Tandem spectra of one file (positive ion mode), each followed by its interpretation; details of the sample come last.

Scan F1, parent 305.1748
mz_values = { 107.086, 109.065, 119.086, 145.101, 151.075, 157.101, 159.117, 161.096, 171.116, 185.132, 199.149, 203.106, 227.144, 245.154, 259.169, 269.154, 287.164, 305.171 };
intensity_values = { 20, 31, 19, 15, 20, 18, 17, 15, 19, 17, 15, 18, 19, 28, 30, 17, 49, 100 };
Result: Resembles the [M+H]+ spectrum of parthenolide (C=C1C(=O)OC2C1CCC(C)=CCCC1(C)OC21, m/z 249.1485); the precursor differs by +C3H4O. Ion C18H25O4+, neutral C18H24O4. Treat the relationship as a lead only. RT = 532 s.
Fragment ions: 107.086 C8H11+ | 109.065 C7H9O+ | 119.086 C9H11+ | 145.101 C11H13+ | 151.075 C9H11O2+ | 157.101 C12H13+ | 159.117 C12H15+ | 161.096 C11H13O+ | 171.116 C13H15+ | 185.132 C14H17+ | 203.106 C13H15O2+ | 227.144 C16H19O+ (loss of C2H6O3) | 245.154 C16H21O2+ (loss of C2H4O2) | 259.169 C17H23O2+ (loss of CH2O2) | 269.154 C18H21O2+ (loss of 2 H2O) | 287.164 C18H23O3+ (loss of H2O)

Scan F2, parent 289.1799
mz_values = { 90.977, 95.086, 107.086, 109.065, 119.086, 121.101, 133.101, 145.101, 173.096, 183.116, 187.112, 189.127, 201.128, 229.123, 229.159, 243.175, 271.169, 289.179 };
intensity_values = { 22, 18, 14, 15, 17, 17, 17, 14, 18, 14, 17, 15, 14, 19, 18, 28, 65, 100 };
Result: Composition C18H25O3+; not identified further. (p = 0.99). RT = 533 s.
Fragment ions: 95.086 C7H11+ | 107.086 C8H11+ | 109.065 C7H9O+ | 119.086 C9H11+ | 121.101 C9H13+ | 133.101 C10H13+ | 145.101 C11H13+ | 173.096 C12H13O+ | 183.116 C14H15+ | 187.112 C13H15O+ | 189.127 C13H17O+ | 201.128 C14H17O+ (loss of C4H8O2) | 229.123 C15H17O2+ (loss of C3H8O) | 229.159 C16H21O+ (loss of C2H4O2) | 243.175 C17H23O+ (loss of CH2O2) | 271.169 C18H23O2+ (loss of H2O) | 289.179 C18H25O3+ precursor

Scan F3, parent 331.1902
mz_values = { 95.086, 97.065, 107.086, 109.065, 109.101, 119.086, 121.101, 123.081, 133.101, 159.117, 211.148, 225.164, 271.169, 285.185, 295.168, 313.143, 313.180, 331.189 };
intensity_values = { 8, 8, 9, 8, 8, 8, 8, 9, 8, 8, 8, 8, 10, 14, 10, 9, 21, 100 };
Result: Composition C20H27O4+; not identified further. (p = 0.98). RT = 536 s.
Fragment ions: 95.086 C7H11+ | 97.065 C6H9O+ | 107.086 C8H11+ | 109.065 C7H9O+ | 109.101 C8H13+ | 119.086 C9H11+ | 121.101 C9H13+ | 133.101 C10H13+ | 159.117 C12H15+ | 211.148 C16H19+ | 225.164 C17H21+ | 271.169 C18H23O2+ (loss of C2H4O2) | 285.185 C19H25O2+ (loss of CH2O2) | 313.180 C20H25O3+ (loss of H2O) | 331.189 C20H27O4+ precursor

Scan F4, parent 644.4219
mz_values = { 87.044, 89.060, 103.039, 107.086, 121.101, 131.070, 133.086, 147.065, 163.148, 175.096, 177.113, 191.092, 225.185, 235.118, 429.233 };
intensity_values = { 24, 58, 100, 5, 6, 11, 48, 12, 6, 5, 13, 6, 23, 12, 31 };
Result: Likely formula C30H58O13 ([M+NH4]+, ion C30H62NO13+). (p = 0.99). RT = 537 s.
Fragment ions: 87.044 C4H7O2+ | 89.060 C4H9O2+ | 103.039 C4H7O3+ | 107.086 C8H11+ | 121.101 C9H13+ | 131.070 C6H11O3+ | 133.086 C6H13O3+ | 147.065 C6H11O4+ | 163.148 C12H19+ | 175.096 C8H15O4+ | 177.113 C8H17O4+ | 191.092 C8H15O5+ | 225.185 C14H25O2+ | 235.118 C10H19O6+ | 429.233 C18H37O11+

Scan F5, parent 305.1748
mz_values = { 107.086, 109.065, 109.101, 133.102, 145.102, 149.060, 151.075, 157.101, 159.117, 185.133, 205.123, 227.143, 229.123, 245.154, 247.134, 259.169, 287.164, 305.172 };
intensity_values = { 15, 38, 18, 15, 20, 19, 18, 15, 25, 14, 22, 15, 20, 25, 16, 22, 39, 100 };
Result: Unassigned. RT = 540 s

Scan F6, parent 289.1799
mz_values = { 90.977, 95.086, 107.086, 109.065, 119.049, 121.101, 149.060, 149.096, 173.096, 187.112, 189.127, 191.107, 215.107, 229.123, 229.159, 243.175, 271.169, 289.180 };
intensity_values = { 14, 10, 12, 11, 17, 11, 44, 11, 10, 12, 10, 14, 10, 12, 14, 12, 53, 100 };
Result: Composition C18H25O3+; not identified further. (p = 1.00). RT = 542 s.
Fragment ions: 95.086 C7H11+ | 107.086 C8H11+ | 109.065 C7H9O+ | 119.049 C8H7O+ | 121.101 C9H13+ | 149.060 C9H9O2+ | 149.096 C10H13O+ | 173.096 C12H13O+ | 187.112 C13H15O+ | 189.127 C13H17O+ | 191.107 C12H15O2+ (loss of C6H10O) | 215.107 C14H15O2+ (loss of C4H10O) | 229.123 C15H17O2+ (loss of C3H8O) | 229.159 C16H21O+ (loss of C2H4O2) | 243.175 C17H23O+ (loss of CH2O2) | 271.169 C18H23O2+ (loss of H2O) | 289.180 C18H25O3+ precursor

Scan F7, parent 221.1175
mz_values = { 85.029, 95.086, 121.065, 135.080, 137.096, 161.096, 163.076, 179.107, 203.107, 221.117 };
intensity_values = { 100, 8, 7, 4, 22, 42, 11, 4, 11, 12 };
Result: Composition C13H17O3+; not identified further. (p = 1.00). RT = 545 s.
Fragment ions: 85.029 C4H5O2+ | 95.086 C7H11+ | 121.065 C8H9O+ | 135.080 C9H11O+ (loss of C4H6O2) | 137.096 C9H13O+ (loss of C4H4O2) | 161.096 C11H13O+ (loss of C2H4O2) | 163.076 C10H11O2+ (loss of C3H6O) | 179.107 C11H15O2+ (loss of C2H2O) | 203.107 C13H15O2+ (loss of H2O) | 221.117 C13H17O3+ precursor

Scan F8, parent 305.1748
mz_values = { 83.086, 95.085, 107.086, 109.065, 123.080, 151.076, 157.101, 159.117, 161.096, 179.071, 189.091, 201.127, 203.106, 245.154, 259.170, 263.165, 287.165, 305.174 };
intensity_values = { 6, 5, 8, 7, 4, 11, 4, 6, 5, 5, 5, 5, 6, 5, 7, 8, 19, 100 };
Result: Composition C18H25O4+; not identified further. (p = 1.00). RT = 546 s.
Fragment ions: 83.086 C6H11+ | 95.085 C7H11+ | 107.086 C8H11+ | 109.065 C7H9O+ | 151.076 C9H11O2+ | 157.101 C12H13+ | 159.117 C12H15+ | 161.096 C11H13O+ | 179.071 C10H11O3+ | 189.091 C12H13O2+ | 201.127 C14H17O+ | 203.106 C13H15O2+ | 245.154 C16H21O2+ (loss of C2H4O2) | 259.170 C17H23O2+ (loss of CH2O2) | 263.165 C16H23O3+ (loss of C2H2O) | 287.165 C18H23O3+ (loss of H2O) | 305.174 C18H25O4+ precursor

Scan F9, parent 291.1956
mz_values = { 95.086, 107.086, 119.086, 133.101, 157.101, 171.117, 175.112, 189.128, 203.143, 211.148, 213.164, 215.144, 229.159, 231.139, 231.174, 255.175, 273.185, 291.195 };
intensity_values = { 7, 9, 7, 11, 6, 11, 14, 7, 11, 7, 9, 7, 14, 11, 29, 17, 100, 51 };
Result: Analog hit: androstanedione | CC12CCC3C(CCC4CC(=O)CCC43C)C1CCC2=O | [M+H]+ | delta +1.9793 | +O -CH2. So [M+H]+ of C18H26O3. The scaffold is a hypothesis. RT = 548 s.
Fragment ions: 95.086 C7H11+ | 107.086 C8H11+ | 119.086 C9H11+ | 133.101 C10H13+ | 157.101 C12H13+ | 171.117 C13H15+ | 175.112 C12H15O+ | 189.128 C13H17O+ | 203.143 C14H19O+ (loss of C4H8O2) | 211.148 C16H19+ (loss of C2H8O3) | 213.164 C16H21+ (loss of C2H6O3) | 215.144 C15H19O+ (loss of C3H8O2) | 229.159 C16H21O+ (loss of C2H6O2) | 231.139 C15H19O2+ (loss of C3H8O) | 231.174 C16H23O+ (loss of C2H4O2) | 255.175 C18H23O+ (loss of 2 H2O) | 273.185 C18H25O2+ (loss of H2O) | 291.195 C18H27O3+ precursor

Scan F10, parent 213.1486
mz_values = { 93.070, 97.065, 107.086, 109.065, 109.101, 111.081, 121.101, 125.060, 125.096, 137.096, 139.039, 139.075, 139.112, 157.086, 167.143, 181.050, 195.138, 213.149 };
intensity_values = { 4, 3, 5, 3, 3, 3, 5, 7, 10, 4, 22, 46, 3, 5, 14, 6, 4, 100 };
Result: Likely formula C12H20O3 ([M+H]+, ion C12H21O3+). (p = 0.97). RT = 548 s.
Fragment ions: 93.070 C7H9+ | 97.065 C6H9O+ | 107.086 C8H11+ | 109.065 C7H9O+ | 109.101 C8H13+ | 111.081 C7H11O+ | 121.101 C9H13+ (loss of C3H8O3) | 125.060 C7H9O2+ (loss of C5H12O) | 125.096 C8H13O+ (loss of C4H8O2) | 137.096 C9H13O+ (loss of C3H8O2) | 139.075 C8H11O2+ (loss of C4H10O) | 139.112 C9H15O+ (loss of C3H6O2) | 157.086 C8H13O3+ (loss of C4H8) | 167.143 C11H19O+ (loss of CH2O2) | 195.138 C12H19O2+ (loss of H2O) | 213.149 C12H21O3+ precursor

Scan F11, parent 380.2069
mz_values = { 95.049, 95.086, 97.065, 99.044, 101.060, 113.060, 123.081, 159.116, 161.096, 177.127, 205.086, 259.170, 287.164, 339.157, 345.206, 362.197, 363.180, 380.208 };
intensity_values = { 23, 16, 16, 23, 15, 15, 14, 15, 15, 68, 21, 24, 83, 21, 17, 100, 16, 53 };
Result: Composition C20H30NO6+; not identified further. (p = 1.00). RT = 551 s.
Fragment ions: 95.049 C6H7O+ | 95.086 C7H11+ | 97.065 C6H9O+ | 99.044 C5H7O2+ | 101.060 C5H9O2+ | 113.060 C6H9O2+ | 159.116 C12H15+ | 161.096 C11H13O+ | 177.127 C12H17O+ | 205.086 C12H13O3+ | 259.170 C17H23O2+ | 287.164 C18H23O3+ (loss of C2H7NO3) | 362.197 C20H28NO5+ (loss of H2O) | 363.180 C20H27O6+ (loss of NH3) | 380.208 C20H30NO6+ precursor

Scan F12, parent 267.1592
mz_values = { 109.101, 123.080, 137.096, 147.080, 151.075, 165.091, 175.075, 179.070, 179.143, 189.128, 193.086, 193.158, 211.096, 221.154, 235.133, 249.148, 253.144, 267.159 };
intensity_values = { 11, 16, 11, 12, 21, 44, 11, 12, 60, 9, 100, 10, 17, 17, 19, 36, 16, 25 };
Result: Composition C15H23O4+; not identified further. (p = 1.00). RT = 551 s.
Fragment ions: 109.101 C8H13+ | 137.096 C9H13O+ | 147.080 C10H11O+ | 151.075 C9H11O2+ | 165.091 C10H13O2+ | 179.070 C10H11O3+ (loss of C5H12O) | 179.143 C12H19O+ (loss of C3H4O3) | 189.128 C13H17O+ (loss of C2H6O3) | 193.086 C11H13O3+ (loss of C4H10O) | 193.158 C13H21O+ (loss of C2H2O3) | 211.096 C11H15O4+ (loss of C4H8) | 221.154 C14H21O2+ (loss of CH2O2) | 235.133 C14H19O3+ (loss of CH4O) | 249.148 C15H21O3+ (loss of H2O) | 253.144 C14H21O4+ (loss of CH2) | 267.159 C15H23O4+ precursor

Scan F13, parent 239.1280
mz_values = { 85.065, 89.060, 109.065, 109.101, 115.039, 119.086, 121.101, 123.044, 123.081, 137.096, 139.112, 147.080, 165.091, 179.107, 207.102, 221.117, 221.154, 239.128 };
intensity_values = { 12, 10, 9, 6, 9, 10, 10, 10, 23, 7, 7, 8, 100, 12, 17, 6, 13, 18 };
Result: Likely formula C13H18O4 ([M+H]+, ion C13H19O4+). (p = 0.82). RT = 552 s.
Fragment ions: 85.065 C5H9O+ | 89.060 C4H9O2+ | 109.065 C7H9O+ | 109.101 C8H13+ | 115.039 C5H7O3+ | 119.086 C9H11+ | 121.101 C9H13+ | 123.044 C7H7O2+ | 137.096 C9H13O+ | 139.112 C9H15O+ | 147.080 C10H11O+ (loss of C3H8O3) | 165.091 C10H13O2+ (loss of C3H6O2) | 179.107 C11H15O2+ (loss of C2H4O2) | 207.102 C12H15O3+ (loss of CH4O) | 221.117 C13H17O3+ (loss of H2O) | 239.128 C13H19O4+ precursor

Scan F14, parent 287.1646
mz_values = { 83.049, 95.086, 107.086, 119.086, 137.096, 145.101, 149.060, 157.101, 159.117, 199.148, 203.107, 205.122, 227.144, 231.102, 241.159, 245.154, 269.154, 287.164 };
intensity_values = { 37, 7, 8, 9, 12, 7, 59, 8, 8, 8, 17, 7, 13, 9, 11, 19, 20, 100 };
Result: Composition C18H23O3+; not identified further. (p = 1.00). RT = 553 s.
Fragment ions: 83.049 C5H7O+ | 95.086 C7H11+ | 107.086 C8H11+ | 119.086 C9H11+ | 137.096 C9H13O+ | 145.101 C11H13+ | 149.060 C9H9O2+ | 157.101 C12H13+ | 159.117 C12H15+ | 199.148 C15H19+ (loss of C3H4O3) | 203.107 C13H15O2+ (loss of C5H8O) | 205.122 C13H17O2+ (loss of C5H6O) | 227.144 C16H19O+ (loss of C2H4O2) | 231.102 C14H15O3+ (loss of C4H8) | 241.159 C17H21O+ (loss of CH2O2) | 245.154 C16H21O2+ (loss of C2H2O) | 269.154 C18H21O2+ (loss of H2O) | 287.164 C18H23O3+ precursor

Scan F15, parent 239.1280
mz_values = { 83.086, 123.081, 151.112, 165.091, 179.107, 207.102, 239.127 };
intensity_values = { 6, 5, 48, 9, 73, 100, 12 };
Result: Composition C13H19O4+; not identified further. (p = 1.00). RT = 558 s.
Fragment ions: 83.086 C6H11+ | 151.112 C10H15O+ (loss of C3H4O3) | 165.091 C10H13O2+ (loss of C3H6O2) | 179.107 C11H15O2+ (loss of C2H4O2) | 207.102 C12H15O3+ (loss of CH4O) | 239.127 C13H19O4+ precursor

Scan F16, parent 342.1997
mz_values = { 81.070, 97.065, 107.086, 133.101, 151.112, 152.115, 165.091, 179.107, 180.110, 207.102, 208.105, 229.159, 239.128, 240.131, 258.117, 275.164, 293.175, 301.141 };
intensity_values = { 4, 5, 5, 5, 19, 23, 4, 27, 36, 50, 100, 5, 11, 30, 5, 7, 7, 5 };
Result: No annotation. RT = 558 s

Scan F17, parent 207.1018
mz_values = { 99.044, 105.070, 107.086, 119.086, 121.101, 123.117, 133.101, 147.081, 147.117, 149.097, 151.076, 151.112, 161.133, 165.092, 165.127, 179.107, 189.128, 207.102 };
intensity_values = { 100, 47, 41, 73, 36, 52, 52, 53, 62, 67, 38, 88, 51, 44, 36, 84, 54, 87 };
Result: Composition C12H15O3+; not identified further. (p = 1.00) May be an in-source fragment of F15. RT = 559 s.
Fragment ions: 99.044 C5H7O2+ | 105.070 C8H9+ | 107.086 C8H11+ | 119.086 C9H11+ (loss of C3H4O3) | 121.101 C9H13+ (loss of C3H2O3) | 123.117 C9H15+ (loss of C3O3) | 133.101 C10H13+ (loss of C2H2O3) | 147.081 C10H11O+ (loss of C2H4O2) | 149.097 C10H13O+ (loss of C2H2O2) | 151.076 C9H11O2+ (loss of C3H4O) | 151.112 C10H15O+ (loss of C2O2) | 165.092 C10H13O2+ (loss of C2H2O) | 179.107 C11H15O2+ (loss of CO) | 207.102 C12H15O3+ precursor

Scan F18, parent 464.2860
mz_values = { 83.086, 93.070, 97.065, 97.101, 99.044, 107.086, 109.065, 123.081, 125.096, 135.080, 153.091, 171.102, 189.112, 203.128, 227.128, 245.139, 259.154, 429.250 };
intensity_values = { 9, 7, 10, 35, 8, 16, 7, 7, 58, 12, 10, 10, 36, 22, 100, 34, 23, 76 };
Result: Likely formula C22H38O9 ([M+NH4]+, ion C22H42NO9+). (p = 0.98). RT = 562 s.
Possible structures for C22H38O9 [M+NH4]+ (probability): COC(=O)CCCCCCCC(=O)OCC(O)COC(=O)CCCCCCCC(=O)O (in silico), p=0.05 | COC(=O)CCCCCCCC(=O)OC(CO)COC(=O)CCCCCCCC(=O)O (in silico), p=0.04 | COC(=O)CCCCCCCC(=O)OCC(CO)OC(=O)CCCCCCCC(=O)O (in silico), p=0.04 | none of these, p=0.87
Fragment ions: 83.086 C6H11+ | 93.070 C7H9+ | 97.065 C6H9O+ | 97.101 C7H13+ | 99.044 C5H7O2+ | 107.086 C8H11+ | 109.065 C7H9O+ | 125.096 C8H13O+ | 135.080 C9H11O+ | 153.091 C9H13O2+ | 171.102 C9H15O3+ | 189.112 C9H17O4+ | 203.128 C10H19O4+ | 227.128 C12H19O4+ | 245.139 C12H21O5+ | 259.154 C13H23O5+ | 429.250 C22H37O8+ (loss of H2O + NH3)

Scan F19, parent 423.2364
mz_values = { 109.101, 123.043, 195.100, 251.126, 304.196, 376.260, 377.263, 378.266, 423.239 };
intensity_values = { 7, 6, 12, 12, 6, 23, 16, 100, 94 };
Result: Unassigned. RT = 566 s

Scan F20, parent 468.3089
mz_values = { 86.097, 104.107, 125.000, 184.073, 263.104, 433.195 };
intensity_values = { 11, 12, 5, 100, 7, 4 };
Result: Level 3: LPC 14:0 | C22H46NO7P | [M+H]+. The spectrum gives chain length, not branching or attachment site. RT = 577 s.
Fragment ions: 86.097 C5H12N+ | 104.107 C5H14NO+ | 125.000 C2H6O4P+ | 184.073 C5H15NO4P+

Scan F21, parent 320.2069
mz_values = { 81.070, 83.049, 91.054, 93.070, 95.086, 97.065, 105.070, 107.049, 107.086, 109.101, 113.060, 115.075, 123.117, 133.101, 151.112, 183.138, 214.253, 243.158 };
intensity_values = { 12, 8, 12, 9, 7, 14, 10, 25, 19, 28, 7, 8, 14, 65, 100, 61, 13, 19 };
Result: Likely formula C15H26O6 ([M+NH4]+, ion C15H30NO6+). (p = 1.00). RT = 585 s.
Fragment ions: 81.070 C6H9+ | 83.049 C5H7O+ | 91.054 C7H7+ | 93.070 C7H9+ | 95.086 C7H11+ | 97.065 C6H9O+ | 105.070 C8H9+ | 107.049 C7H7O+ | 107.086 C8H11+ | 109.101 C8H13+ | 113.060 C6H9O2+ | 115.075 C6H11O2+ | 123.117 C9H15+ | 133.101 C10H13+ | 151.112 C10H15O+ | 183.138 C11H19O2+ | 243.158 C13H23O4+ (loss of C2H7NO2)

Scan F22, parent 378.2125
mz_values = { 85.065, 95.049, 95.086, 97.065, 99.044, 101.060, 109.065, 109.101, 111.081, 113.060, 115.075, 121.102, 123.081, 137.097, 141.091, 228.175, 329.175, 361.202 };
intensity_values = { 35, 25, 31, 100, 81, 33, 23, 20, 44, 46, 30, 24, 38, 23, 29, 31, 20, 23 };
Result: Composition C17H32NO8+; not identified further. (p = 0.95). RT = 586 s.
Fragment ions: 85.065 C5H9O+ | 95.049 C6H7O+ | 95.086 C7H11+ | 97.065 C6H9O+ | 99.044 C5H7O2+ | 101.060 C5H9O2+ | 109.065 C7H9O+ | 109.101 C8H13+ | 111.081 C7H11O+ | 113.060 C6H9O2+ | 115.075 C6H11O2+ | 121.102 C9H13+ | 137.097 C9H13O+ | 141.091 C8H13O2+ | 228.175 C16H22N+

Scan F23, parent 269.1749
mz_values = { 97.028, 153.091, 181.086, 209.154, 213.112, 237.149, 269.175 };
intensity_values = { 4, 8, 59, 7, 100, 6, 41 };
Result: Likely formula C15H24O4 ([M+H]+, ion C15H25O4+). (p = 0.98). RT = 587 s.
Fragment ions: 97.028 C5H5O2+ | 153.091 C9H13O2+ | 181.086 C10H13O3+ (loss of C5H12O) | 209.154 C13H21O2+ (loss of C2H4O2) | 213.112 C11H17O4+ (loss of C4H8) | 237.149 C14H21O3+ (loss of CH4O) | 269.175 C15H25O4+ precursor

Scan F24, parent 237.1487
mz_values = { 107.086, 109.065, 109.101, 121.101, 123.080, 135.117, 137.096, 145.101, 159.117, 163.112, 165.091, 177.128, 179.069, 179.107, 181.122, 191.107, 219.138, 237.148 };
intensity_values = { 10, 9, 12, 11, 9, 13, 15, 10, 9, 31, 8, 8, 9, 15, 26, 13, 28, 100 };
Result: Composition C14H21O3+; not identified further. (p = 1.00). RT = 594 s.
Fragment ions: 107.086 C8H11+ | 109.065 C7H9O+ | 109.101 C8H13+ | 121.101 C9H13+ | 135.117 C10H15+ | 137.096 C9H13O+ | 145.101 C11H13+ (loss of C3H8O3) | 159.117 C12H15+ (loss of C2H6O3) | 163.112 C11H15O+ (loss of C3H6O2) | 165.091 C10H13O2+ (loss of C4H8O) | 177.128 C12H17O+ (loss of C2H4O2) | 179.107 C11H15O2+ (loss of C3H6O) | 181.122 C11H17O2+ (loss of C3H4O) | 191.107 C12H15O2+ (loss of C2H6O) | 219.138 C14H19O2+ (loss of H2O) | 237.148 C14H21O3+ precursor

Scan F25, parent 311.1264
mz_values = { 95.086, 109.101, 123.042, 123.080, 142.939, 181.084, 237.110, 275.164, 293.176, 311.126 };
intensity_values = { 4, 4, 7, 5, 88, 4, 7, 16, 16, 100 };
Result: No confident match or formula. RT = 596 s

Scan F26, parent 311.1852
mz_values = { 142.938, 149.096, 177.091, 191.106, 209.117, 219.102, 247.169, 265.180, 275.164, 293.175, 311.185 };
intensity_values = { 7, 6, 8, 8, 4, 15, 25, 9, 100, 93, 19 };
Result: Tentative composition C17H27O5+. (p = 0.72). RT = 598 s.
Fragment ions: 149.096 C10H13O+ | 177.091 C11H13O2+ | 191.106 C12H15O2+ | 209.117 C12H17O3+ | 247.169 C16H23O2+ (loss of CH2O2 + H2O) | 265.180 C16H25O3+ (loss of CH2O2) | 275.164 C17H23O3+ (loss of 2 H2O) | 293.175 C17H25O4+ (loss of H2O) | 311.185 C17H27O5+ precursor

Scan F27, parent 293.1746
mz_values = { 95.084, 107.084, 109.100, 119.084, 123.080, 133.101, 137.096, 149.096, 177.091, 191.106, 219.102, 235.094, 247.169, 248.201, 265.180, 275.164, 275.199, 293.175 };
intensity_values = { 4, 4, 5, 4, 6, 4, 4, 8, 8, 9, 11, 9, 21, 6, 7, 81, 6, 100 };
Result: Composition C17H25O4+; not identified further. (p = 1.00) Co-elutes with F25, which gives this ion as a fragment: possibly formed in the source. RT = 600 s.
Fragment ions: 133.101 C10H13+ | 137.096 C9H13O+ | 149.096 C10H13O+ | 177.091 C11H13O2+ | 191.106 C12H15O2+ | 219.102 C13H15O3+ (loss of C4H10O) | 247.169 C16H23O2+ (loss of CH2O2) | 265.180 C16H25O3+ (loss of CO) | 275.164 C17H23O3+ (loss of H2O) | 293.175 C17H25O4+ precursor

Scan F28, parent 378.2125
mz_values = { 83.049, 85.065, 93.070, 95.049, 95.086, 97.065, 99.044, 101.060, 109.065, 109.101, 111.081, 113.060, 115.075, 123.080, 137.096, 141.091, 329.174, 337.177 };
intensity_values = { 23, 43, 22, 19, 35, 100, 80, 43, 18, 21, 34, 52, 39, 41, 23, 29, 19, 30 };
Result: Composition C17H32NO8+; not identified further. (p = 0.95). RT = 605 s.
Possible structures for C17H28O8 [M+NH4]+ (probability): C(OCC(COCC1CO1)(COCC1CO1)COCC1CO1)C1CO1, p=0.25 | none of these, p=0.75
Fragment ions: 83.049 C5H7O+ | 85.065 C5H9O+ | 93.070 C7H9+ | 95.049 C6H7O+ | 95.086 C7H11+ | 97.065 C6H9O+ | 99.044 C5H7O2+ | 101.060 C5H9O2+ | 109.065 C7H9O+ | 109.101 C8H13+ | 111.081 C7H11O+ | 113.060 C6H9O2+ | 115.075 C6H11O2+ | 137.096 C9H13O+ | 141.091 C8H13O2+

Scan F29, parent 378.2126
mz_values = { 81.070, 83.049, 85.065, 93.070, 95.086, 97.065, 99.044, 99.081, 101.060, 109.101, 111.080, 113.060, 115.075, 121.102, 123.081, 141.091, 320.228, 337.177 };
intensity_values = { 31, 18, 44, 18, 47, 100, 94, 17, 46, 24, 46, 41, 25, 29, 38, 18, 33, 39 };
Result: Composition C17H32NO8+; not identified further. (p = 0.95). RT = 611 s.
Possible structures for C17H28O8 [M+NH4]+ (probability): C(OCC(COCC1CO1)(COCC1CO1)COCC1CO1)C1CO1, p=0.25 | none of these, p=0.75
Fragment ions: 81.070 C6H9+ | 83.049 C5H7O+ | 85.065 C5H9O+ | 93.070 C7H9+ | 95.086 C7H11+ | 97.065 C6H9O+ | 99.044 C5H7O2+ | 99.081 C6H11O+ | 101.060 C5H9O2+ | 109.101 C8H13+ | 111.080 C7H11O+ | 113.060 C6H9O2+ | 115.075 C6H11O2+ | 121.102 C9H13+ | 141.091 C8H13O2+

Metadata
Source given for the study: environmental samples
Acquired on: Q Exactive
Material: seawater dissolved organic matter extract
Setting: dark incubation experiment
Extract: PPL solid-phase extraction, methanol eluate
Time: initial
Dataset: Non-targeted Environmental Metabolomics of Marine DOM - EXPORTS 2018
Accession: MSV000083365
